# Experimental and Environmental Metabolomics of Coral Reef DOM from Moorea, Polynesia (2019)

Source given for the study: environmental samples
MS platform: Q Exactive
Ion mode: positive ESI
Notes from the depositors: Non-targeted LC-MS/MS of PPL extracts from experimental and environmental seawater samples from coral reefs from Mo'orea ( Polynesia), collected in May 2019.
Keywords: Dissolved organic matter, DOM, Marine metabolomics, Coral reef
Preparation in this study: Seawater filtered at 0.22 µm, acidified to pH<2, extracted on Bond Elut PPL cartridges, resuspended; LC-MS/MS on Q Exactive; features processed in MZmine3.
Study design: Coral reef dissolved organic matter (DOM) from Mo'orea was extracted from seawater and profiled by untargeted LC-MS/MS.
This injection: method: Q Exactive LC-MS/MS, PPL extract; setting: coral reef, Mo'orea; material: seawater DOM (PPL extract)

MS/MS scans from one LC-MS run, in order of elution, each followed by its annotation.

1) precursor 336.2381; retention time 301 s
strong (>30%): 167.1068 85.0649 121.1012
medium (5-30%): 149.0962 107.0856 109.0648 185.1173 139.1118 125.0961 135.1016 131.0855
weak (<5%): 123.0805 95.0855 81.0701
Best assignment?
Fragments: 167.1068 C10H15O2+, 121.1012 C9H13+, 85.0649 C5H9O+. Ion C16H34NO6+, likely [M+NH4]+ of C16H30O6; structure open. Estimated probability 0.94.

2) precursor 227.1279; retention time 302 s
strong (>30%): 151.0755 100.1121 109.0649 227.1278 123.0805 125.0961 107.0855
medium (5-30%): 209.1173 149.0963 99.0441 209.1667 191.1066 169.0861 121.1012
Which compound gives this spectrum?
The ion is C12H19O4+. Estimated probability 1.00.

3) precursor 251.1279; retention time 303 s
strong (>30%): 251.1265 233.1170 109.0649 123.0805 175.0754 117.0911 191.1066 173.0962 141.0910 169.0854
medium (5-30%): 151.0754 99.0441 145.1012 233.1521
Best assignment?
The ion is C14H19O4+. Estimated probability 1.00.

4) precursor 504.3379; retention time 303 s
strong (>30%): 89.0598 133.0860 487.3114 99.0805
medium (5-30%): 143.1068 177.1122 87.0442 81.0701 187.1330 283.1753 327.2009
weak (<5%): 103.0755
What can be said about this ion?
Main product ions: 133.0860 C6H13O3+, 89.0598 C4H9O2+. Ion C22H50NO11+, likely [M+NH4]+ of C22H46O11; structure open. Likely class: Organooxygen compounds. Estimated probability 0.98.

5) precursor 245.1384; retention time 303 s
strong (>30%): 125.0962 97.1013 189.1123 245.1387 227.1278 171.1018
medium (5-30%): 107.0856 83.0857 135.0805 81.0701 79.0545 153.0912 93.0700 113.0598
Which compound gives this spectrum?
The ion is C12H21O5+. Estimated probability 0.99.

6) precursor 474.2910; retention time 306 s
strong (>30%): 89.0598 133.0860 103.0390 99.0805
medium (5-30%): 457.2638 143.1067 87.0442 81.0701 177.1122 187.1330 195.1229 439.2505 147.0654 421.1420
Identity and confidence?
Ion C20H44NO11+, likely [M+NH4]+ of C20H40O11; structure open. Estimated probability 0.99.

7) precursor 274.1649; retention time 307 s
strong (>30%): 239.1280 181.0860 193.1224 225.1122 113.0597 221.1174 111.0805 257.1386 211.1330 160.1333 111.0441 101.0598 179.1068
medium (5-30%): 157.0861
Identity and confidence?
The ion is C13H24NO5+. Estimated probability 1.00.

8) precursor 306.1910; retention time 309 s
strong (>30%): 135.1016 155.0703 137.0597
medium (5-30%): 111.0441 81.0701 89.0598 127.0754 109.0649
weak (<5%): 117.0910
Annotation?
Ion C14H28NO6+, likely [M+NH4]+ of C14H24O6; structure open. Estimated probability 0.96.

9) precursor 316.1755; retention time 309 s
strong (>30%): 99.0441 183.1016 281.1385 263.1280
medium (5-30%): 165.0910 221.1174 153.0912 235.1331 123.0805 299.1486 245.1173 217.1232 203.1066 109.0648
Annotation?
Ion C15H26NO6+, likely [M+NH4]+ of C15H22O6; structure open. Estimated probability 0.98.

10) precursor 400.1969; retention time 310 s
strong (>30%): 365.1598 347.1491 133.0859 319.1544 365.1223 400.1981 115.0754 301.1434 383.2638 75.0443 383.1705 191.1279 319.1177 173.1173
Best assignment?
The ion is C19H30NO8+. Estimated probability 1.00.

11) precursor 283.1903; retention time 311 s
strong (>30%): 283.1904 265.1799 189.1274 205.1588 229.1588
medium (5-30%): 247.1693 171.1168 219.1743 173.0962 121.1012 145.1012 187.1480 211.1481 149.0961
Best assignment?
Ion C16H27O4+, likely [M+H]+ of C16H26O4; structure open. Estimated probability 0.98.

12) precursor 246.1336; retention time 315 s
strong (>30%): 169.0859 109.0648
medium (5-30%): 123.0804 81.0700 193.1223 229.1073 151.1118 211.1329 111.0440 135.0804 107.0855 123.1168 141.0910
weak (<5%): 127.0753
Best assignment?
Fragment formulas: 169.0859 C9H13O3+, 109.0648 C7H9O+. Ion C11H20NO5+, likely [M+NH4]+ of C11H16O5; structure open. Estimated probability 0.99.

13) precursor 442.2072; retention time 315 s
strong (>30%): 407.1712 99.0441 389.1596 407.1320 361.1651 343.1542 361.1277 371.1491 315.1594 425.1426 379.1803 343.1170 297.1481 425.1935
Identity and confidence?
Fragments: 407.1712 C21H27O8+, 389.1596 C21H25O7+, 99.0441 C5H7O2+. Ion C21H32NO9+, likely [M+NH4]+ of C21H28O9; structure open. Estimated probability 0.96.

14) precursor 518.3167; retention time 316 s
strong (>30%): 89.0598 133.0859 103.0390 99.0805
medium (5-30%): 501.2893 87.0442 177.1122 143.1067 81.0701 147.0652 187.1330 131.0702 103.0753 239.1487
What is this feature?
Ion C22H48NO12+, likely [M+NH4]+ of C22H44O12; structure open. Estimated probability 1.00.

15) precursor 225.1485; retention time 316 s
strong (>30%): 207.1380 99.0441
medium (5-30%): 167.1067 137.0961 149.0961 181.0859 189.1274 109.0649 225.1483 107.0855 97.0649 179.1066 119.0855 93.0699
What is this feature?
Fragment formulas: 207.1380 C13H19O2+, 181.0859 C10H13O3+, 167.1067 C10H15O2+, 149.0961 C10H13O+, 137.0961 C9H13O+, 99.0441 C5H7O2+. The ion is C13H21O3+. Estimated probability 1.00.

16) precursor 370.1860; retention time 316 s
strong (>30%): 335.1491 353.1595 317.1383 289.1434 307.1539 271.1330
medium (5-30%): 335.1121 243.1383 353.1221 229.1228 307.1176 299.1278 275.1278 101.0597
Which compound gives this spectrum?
Ion C18H28NO7+, likely [M+NH4]+ of C18H24O7; structure open. Estimated probability 0.98.

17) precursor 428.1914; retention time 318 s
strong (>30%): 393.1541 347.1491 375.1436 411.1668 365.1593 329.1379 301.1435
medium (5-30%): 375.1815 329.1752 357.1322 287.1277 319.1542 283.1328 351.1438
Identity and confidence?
Fragment formulas: 393.1541 C20H25O8+, 375.1436 C20H23O7+, 365.1593 C19H25O7+, 347.1491 C19H23O6+, 329.1379 C19H21O5+, 301.1435 C18H21O4+. Ion C20H30NO9+, likely [M+NH4]+ of C20H26O9; structure open. Estimated probability 0.95.

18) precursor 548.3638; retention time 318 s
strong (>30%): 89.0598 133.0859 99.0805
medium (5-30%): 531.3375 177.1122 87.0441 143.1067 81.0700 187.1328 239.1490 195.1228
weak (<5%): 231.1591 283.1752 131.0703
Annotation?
Fragments: 531.3375 C24H51O12+, 177.1122 C8H17O4+, 133.0859 C6H13O3+, 131.0703 C6H11O3+, 89.0598 C4H9O2+, 87.0441 C4H7O2+. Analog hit: undecaethylene glycol | OCCOCCOCCOCCOCCOCCOCCOCCOCCOCCOCCO | [M+NH4]+ | delta +28.0313 | +C2H4. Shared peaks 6, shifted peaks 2. Formula C24H50O12, [M+NH4]+. The link is tentative.

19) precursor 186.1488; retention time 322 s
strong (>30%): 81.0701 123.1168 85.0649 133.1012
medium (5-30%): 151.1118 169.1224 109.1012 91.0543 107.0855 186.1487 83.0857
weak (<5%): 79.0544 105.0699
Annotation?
The ion is C10H20NO2+. Estimated probability 1.00.

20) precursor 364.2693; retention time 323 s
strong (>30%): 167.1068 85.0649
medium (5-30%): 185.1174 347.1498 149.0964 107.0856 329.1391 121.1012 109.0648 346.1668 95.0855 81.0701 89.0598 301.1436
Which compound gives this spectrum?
Peaks explained: 185.1174 C10H17O3+, 167.1068 C10H15O2+, 149.0964 C10H13O+, 85.0649 C5H9O+. Ion C18H38NO6+, likely [M+NH4]+ of C18H34O6; structure open. Estimated probability 0.95.
